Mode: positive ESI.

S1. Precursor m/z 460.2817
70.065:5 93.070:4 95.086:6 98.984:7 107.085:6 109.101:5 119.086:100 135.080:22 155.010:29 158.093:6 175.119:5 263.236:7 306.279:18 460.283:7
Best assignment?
The ion is C23H43NO6P+. This ion alone may not settle the call. (p = 0.94). Retention 353 s.
Annotated peaks: 70.065 C4H8N+; 93.070 C7H9+; 95.086 C7H11+; 98.984 H4O4P+; 107.085 C8H11+; 109.101 C8H13+; 119.086 C9H11+; 135.080 C9H11O+; 155.010 C3H8O5P+; 263.236 C18H31O+; 306.279 C20H36NO+; 460.283 C23H43NO6P+ (precursor)

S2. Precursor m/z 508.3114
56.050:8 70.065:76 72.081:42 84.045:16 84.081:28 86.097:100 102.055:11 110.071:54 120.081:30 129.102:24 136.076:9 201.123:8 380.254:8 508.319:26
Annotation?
C25H42N5O6+; most likely C25H41N5O6 as [M+H]+. No structure assigned. Class: Polypeptides. (p = 0.94). Retention 170 s.
Annotated peaks: 56.050 C3H6N+; 70.065 C4H8N+; 72.081 C4H10N+; 84.045 C4H6NO+; 84.081 C5H10N+; 86.097 C5H12N+; 102.055 C4H8NO2+; 110.071 C5H8N3+; 120.081 C8H10N+; 136.076 C8H10NO+; 201.123 C9H17N2O3+; 380.254 C20H34N3O4+; 508.319 C25H42N5O6+ (precursor)
Candidates for C25H41N5O6 [M+H]+, with the chance of each: 10% CC(C)CC(N)C(=O)NC(Cc1ccccc1)C(=O)NC(C(=O)NC(CCCCN)C(=O)O)C(C)O (in silico); 90% other

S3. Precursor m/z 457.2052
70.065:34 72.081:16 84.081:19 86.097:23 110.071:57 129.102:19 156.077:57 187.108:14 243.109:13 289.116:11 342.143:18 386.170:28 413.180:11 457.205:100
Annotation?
C18H29N6O8+; most likely C18H28N6O8 as [M+H]+. No structure assigned. Class: Polypeptides. (p = 0.90). Retention 64 s.
Annotated peaks: 70.065 C4H8N+; 72.081 C4H10N+; 84.081 C5H10N+; 86.097 C5H12N+; 110.071 C5H8N3+; 156.077 C6H10N3O2+; 187.108 C8H15N2O3+; 243.109 C9H15N4O4+; 289.116 C12H19NO7+•; 457.205 C18H29N6O8+ (precursor)
Candidates for C18H28N6O8 [M+H]+, with the chance of each: 14% CC(C)C(NC(=O)C(N)CC(=O)O)C(=O)NC(CO)C(=O)NC(Cc1cnc[nH]1)C(=O)O (in silico); 3% CC(C)C(N)C(=O)NC(CC(=O)O)C(=O)NC(CO)C(=O)NC(Cc1cnc[nH]1)C(=O)O (in silico); 83% other

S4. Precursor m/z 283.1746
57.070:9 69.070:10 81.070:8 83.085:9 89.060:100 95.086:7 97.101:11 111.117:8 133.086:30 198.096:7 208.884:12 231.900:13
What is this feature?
Hexaethylene glycol, OCCOCCOCCOCCOCCOCCO; C12H26O7, [M+H]+. No standard was run. Class: Organooxygen compounds. (p = 0.94). Retention 455 s.
Annotated peaks: 57.070 C4H9+; 69.070 C5H9+; 81.070 C6H9+; 83.085 C6H11+; 89.060 C4H9O2+ (piece *CCOCCO); 95.086 C7H11+; 97.101 C7H13+; 111.117 C8H15+; 133.086 C6H13O3+ (piece *CCOCCOCCO)
Candidates for C12H26O7 [M+H]+, with the chance of each: 94% Hexaethylene glycol, OCCOCCOCCOCCOCCOCCO; 6% other

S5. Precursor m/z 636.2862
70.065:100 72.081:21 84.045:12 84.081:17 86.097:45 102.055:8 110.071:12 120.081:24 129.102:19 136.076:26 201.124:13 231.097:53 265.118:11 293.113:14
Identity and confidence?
The ion is C29H42N5O11+. Class: Polypeptides. (p = 0.96). Retention 158 s.
Annotated peaks: 70.065 C4H8N+; 72.081 C4H10N+; 84.045 C4H6NO+; 84.081 C5H10N+; 86.097 C5H12N+; 102.055 C4H8NO2+; 110.071 C5H8N3+; 120.081 C8H10N+; 136.076 C8H10NO+; 201.124 C9H17N2O3+; 231.097 C9H15N2O5+; 265.118 C13H17N2O4+; 293.113 C14H17N2O5+

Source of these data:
Sample origin: Mus musculus
Mass spectrometer: Q Exactive
Method: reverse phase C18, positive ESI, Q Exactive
Material: duodenum
Extract: methanol-water (1:1)
Study: ABX 3D Mouse Plates 1-16
Tags: 3DMouse
